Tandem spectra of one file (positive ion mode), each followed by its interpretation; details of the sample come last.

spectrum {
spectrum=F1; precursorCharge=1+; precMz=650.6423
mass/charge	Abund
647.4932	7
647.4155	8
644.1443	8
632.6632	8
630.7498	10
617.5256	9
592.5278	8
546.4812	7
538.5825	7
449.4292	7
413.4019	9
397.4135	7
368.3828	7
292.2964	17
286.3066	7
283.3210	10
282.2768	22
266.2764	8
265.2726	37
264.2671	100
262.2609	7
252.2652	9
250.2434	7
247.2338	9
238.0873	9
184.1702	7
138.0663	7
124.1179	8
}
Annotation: ceramide; Cer 18:1;O2/24:0; C42H83NO3; [M+H]+. tR 10.7 min.
Peaks: 184.1702 C11H22NO+; 264.2671 C18H34N+

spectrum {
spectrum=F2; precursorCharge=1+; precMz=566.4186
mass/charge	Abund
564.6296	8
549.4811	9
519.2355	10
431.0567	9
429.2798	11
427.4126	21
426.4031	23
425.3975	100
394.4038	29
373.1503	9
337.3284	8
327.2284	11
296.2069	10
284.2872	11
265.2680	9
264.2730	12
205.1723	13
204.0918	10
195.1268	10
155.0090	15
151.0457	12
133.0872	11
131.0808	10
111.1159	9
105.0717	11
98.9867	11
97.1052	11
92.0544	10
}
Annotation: [M+H]+ of LPE 24:0, C29H60NO7P (rule-based lipid annotation). Branching and the place of the chain on the backbone are not determined. tR 9.3 min.
Peaks: 111.1159 C8H15+; 327.2284 C15H36O5P+; 394.4038 C26H52NO+; 425.3975 C27H53O3+; 427.4126 C27H55O3+

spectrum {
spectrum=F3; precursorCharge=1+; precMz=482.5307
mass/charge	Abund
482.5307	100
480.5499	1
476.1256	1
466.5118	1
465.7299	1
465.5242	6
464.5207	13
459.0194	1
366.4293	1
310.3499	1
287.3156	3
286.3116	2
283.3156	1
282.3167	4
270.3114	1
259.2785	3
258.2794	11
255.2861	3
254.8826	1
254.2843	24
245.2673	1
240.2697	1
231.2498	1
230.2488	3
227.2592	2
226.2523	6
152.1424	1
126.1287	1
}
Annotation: Ion formula C32H68NO+; adduct and structure open. Estimated probability 0.93. tR 9.8 min.
Peaks: 226.2523 C15H32N+; 230.2488 C14H32NO+; 240.2697 C16H34N+; 254.2843 C17H36N+; 258.2794 C16H36NO+; 282.3167 C19H40N+; 286.3116 C18H40NO+; 464.5207 C32H66N+; 482.5307 C32H68NO+ precursor

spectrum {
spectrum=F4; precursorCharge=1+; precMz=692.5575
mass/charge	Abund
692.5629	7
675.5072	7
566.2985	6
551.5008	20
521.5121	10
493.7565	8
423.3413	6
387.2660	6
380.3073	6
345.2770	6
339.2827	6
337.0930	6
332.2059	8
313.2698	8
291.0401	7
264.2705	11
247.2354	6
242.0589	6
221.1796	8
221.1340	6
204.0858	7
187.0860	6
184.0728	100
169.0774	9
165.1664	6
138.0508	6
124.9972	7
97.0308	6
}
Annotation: Level 3: PC O-30:0 | C38H78NO7P | [M+H]+. tR 8.3 min.
Peaks: 184.0728 C5H15NO4P+; 345.2770 C23H37O2+; 551.5008 C35H67O4+; 692.5629 C38H79NO7P+ precursor

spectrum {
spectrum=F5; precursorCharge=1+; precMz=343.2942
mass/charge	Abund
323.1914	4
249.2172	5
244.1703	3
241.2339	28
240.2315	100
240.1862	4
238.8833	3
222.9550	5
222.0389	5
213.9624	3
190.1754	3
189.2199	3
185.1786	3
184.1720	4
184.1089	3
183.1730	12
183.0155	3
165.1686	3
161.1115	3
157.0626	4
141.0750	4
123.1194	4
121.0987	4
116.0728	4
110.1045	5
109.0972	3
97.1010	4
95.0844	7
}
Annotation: Ion formula C19H39N2O3+; adduct and structure open. Class: Carboxylic acids and derivatives. Estimated probability 1.00. tR 5.1 min.
Peaks: 95.0844 C7H11+; 97.1010 C7H13+; 183.1730 C12H23O+; 240.2315 C15H30NO+; 249.2172 C12H29N2O3+

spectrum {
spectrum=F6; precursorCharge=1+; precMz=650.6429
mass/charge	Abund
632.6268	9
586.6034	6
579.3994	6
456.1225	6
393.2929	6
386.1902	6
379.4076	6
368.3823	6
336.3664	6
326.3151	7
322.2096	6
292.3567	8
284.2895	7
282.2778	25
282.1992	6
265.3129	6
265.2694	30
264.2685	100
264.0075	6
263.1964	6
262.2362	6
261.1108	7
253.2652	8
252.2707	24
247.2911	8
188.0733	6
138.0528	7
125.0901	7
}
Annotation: Fragments are those of a ceramide. Mass fits Cer 18:1;O2/24:0, C42H83NO3, as [M+H]+. Double-bond positions are not determined. tR 10.7 min.
Peaks: 262.2362 C14H32NO3+; 264.2685 C18H34N+; 282.2778 C18H36NO+

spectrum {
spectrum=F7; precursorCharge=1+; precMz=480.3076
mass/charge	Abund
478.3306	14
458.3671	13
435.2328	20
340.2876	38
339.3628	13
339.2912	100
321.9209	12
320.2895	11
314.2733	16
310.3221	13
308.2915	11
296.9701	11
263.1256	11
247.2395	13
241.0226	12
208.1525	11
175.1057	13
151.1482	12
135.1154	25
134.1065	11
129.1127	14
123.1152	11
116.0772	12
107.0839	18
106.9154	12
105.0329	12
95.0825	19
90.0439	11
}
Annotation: [M+H]+ of LPE 18:1, C23H46NO7P (rule-based lipid annotation). tR 6.2 min.
Peaks: 105.0329 C7H5O+; 151.1482 C11H19+; 339.2912 C21H39O3+

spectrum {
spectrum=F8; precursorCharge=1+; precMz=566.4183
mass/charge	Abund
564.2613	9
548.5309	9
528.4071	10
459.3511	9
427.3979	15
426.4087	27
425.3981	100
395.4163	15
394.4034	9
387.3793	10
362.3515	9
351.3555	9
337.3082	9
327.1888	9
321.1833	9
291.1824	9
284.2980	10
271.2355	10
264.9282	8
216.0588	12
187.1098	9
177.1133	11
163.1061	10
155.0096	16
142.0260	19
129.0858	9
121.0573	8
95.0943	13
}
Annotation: Fragments are those of a lysophosphatidylethanolamine. Mass fits LPE 24:0, C29H60NO7P, as [M+H]+. tR 9.4 min.
Peaks: 142.0260 C2H9NO4P+; 155.0096 C3H8O5P+; 321.1833 C15H30O5P+; 337.3082 C22H41O2+; 394.4034 C26H52NO+; 425.3981 C27H53O3+

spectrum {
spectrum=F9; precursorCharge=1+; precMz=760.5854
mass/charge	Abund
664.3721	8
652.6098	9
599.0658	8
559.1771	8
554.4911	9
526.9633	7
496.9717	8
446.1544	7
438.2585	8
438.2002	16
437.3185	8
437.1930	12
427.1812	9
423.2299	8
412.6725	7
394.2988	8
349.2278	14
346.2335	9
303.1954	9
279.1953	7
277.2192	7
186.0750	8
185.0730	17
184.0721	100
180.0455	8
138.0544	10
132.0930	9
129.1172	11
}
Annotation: phosphatidylcholine; PC 34:1; C42H82NO8P; [M+H]+. tR 5.8 min.
Peaks: 138.0544 C7H8NO2+; 184.0721 C5H15NO4P+; 279.1953 C17H27O3+; 303.1954 C19H27O3+; 438.2585 C20H41NO7P+

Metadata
Study organism: Pseudomonas aeruginosa group
MS platform: maXis
Setting: pH 7.5
Material: sputum culture in artificial CF medium
Health: cystic fibrosis
Project: WinCF pH Experiments
